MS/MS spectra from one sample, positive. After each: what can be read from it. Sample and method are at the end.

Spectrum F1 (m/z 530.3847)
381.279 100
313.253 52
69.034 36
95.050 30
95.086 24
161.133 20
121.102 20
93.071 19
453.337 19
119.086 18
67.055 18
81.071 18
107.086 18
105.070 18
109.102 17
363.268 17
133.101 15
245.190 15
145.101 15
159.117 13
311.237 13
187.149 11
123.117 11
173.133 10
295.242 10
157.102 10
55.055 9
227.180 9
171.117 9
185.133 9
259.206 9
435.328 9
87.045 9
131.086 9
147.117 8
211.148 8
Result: C32H52NO5+; most likely C32H48O5 as [M+NH4]+. No structure assigned. Estimated probability 0.97. CE 27.5.
Assigned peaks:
  55.055 C4H7+
  67.055 C5H7+
  69.034 C4H5O+
  81.071 C6H9+
  87.045 C4H7O2+
  93.071 C7H9+
  95.050 C6H7O+
  95.086 C7H11+
  105.070 C8H9+
  107.086 C8H11+
  109.102 C8H13+
  119.086 C9H11+
  121.102 C9H13+
  123.117 C9H15+
  131.086 C10H11+
  133.101 C10H13+
  145.101 C11H13+
  147.117 C11H15+
  157.102 C12H13+
  159.117 C12H15+
  161.133 C12H17+
  171.117 C13H15+
  173.133 C13H17+
  185.133 C14H17+
  187.149 C14H19+
  211.148 C16H19+
  227.180 C17H23+
  245.190 C17H25O+
  259.206 C18H27O+
  295.242 C22H31+
  311.237 C22H31O+
  313.253 C22H33O+
  381.279 C26H37O2+
  435.328 C30H43O2+ loss of C2H9NO3
  453.337 C30H45O3+ loss of C2H7NO2
Chance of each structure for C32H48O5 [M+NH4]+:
  CC(=O)OC1OC(C2OC2(C)C)CC1C1CCC2(C)C3=CCC4C(C)(C)C(=O)CCC4(C)C3CCC12C, p=0.18
  not listed, p=0.82

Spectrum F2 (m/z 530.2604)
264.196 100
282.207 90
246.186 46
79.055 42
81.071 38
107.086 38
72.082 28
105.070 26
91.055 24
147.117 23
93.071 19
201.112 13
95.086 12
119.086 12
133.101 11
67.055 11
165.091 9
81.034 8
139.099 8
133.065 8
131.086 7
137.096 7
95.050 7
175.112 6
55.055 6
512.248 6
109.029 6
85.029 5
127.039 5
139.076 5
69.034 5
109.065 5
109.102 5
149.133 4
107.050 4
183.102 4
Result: Best ion formula, uncertain: C25H40NO11+. Estimated probability 0.83. CE 27.5.
Assigned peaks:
  55.055 C4H7+
  67.055 C5H7+
  69.034 C4H5O+
  72.082 C4H10N+
  79.055 C6H7+
  81.034 C5H5O+
  81.071 C6H9+
  85.029 C4H5O2+
  91.055 C7H7+
  93.071 C7H9+
  95.050 C6H7O+
  95.086 C7H11+
  105.070 C8H9+
  107.050 C7H7O+
  107.086 C8H11+
  109.029 C6H5O2+
  109.065 C7H9O+
  109.102 C8H13+
  119.086 C9H11+
  127.039 C6H7O3+
  131.086 C10H11+
  133.065 C9H9O+
  133.101 C10H13+
  137.096 C9H13O+
  139.076 C8H11O2+
  147.117 C11H15+
  149.133 C11H17+
  165.091 C10H13O2+
  175.112 C12H15O+
  201.112 C10H17O4+
  246.186 C16H24NO+
  264.196 C16H26NO2+
  282.207 C16H28NO3+

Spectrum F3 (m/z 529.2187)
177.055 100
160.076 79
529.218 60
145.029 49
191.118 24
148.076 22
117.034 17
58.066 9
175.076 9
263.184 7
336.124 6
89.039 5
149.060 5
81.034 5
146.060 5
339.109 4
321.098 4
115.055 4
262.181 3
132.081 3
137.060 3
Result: C27H33N2O9+; most likely C27H32N2O9 as [M+H]+. No structure assigned. Class: Organooxygen compounds. Estimated probability 0.95. CE 27.5.
Assigned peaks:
  58.066 C3H8N+
  81.034 C5H5O+
  89.039 C7H5+
  117.034 C8H5O+
  145.029 C9H5O2+
  146.060 C9H8NO+
  148.076 C9H10NO+
  149.060 C9H9O2+
  160.076 C10H10NO+
  175.076 C11H11O2+
  177.055 C10H9O3+
  191.118 C11H15N2O+
  336.124 C20H18NO4+
  339.109 C16H19O8+
  529.218 precursor

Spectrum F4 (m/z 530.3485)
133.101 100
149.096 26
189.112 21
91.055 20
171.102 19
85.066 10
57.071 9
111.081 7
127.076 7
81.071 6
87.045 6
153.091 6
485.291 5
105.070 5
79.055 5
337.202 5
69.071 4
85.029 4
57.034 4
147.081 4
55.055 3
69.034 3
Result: C31H48NO6+; most likely C31H44O6 as [M+NH4]+. No structure assigned. Class: Benzene and substituted derivatives. Estimated probability 0.90. CE 27.5.
Assigned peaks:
  57.071 C4H9+
  69.071 C5H9+
  79.055 C6H7+
  81.071 C6H9+
  85.066 C5H9O+
  87.045 C4H7O2+
  91.055 C7H7+
  105.070 C8H9+
  111.081 C7H11O+
  127.076 C7H11O2+
  133.101 C10H13+
  149.096 C10H13O+
  153.091 C9H13O2+
  171.102 C9H15O3+
  189.112 C9H17O4+
  337.202 C19H29O5+
  485.291 C29H41O6+ loss of C2H7N

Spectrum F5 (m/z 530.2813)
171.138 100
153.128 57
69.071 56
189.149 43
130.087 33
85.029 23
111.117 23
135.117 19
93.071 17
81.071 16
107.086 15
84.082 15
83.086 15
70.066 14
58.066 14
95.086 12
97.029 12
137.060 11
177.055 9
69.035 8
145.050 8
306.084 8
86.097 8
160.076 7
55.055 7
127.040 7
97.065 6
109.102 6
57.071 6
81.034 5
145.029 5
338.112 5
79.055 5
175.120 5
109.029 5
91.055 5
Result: Ion formula C22H44NO13+; adduct and structure open. Estimated probability 1.00. CE 27.5.
Assigned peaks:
  55.055 C4H7+
  57.071 C4H9+
  69.035 C4H5O+
  69.071 C5H9+
  79.055 C6H7+
  81.034 C5H5O+
  81.071 C6H9+
  83.086 C6H11+
  85.029 C4H5O2+
  91.055 C7H7+
  93.071 C7H9+
  95.086 C7H11+
  97.029 C5H5O2+
  97.065 C6H9O+
  107.086 C8H11+
  109.029 C6H5O2+
  109.102 C8H13+
  111.117 C8H15+
  127.040 C6H7O3+
  135.117 C10H15+
  137.060 C8H9O2+
  145.029 C9H5O2+
  145.050 C6H9O4+
  153.128 C10H17O+
  160.076 C10H10NO+
  171.138 C10H19O2+
  177.055 C10H9O3+
  189.149 C10H21O3+

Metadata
Species named by the depositors: Zanthoxylum armatum
MS platform: Q Exactive
Dataset: Reference metabolome of Zanthoxylum armatum, several tissues, redundant spectra removed
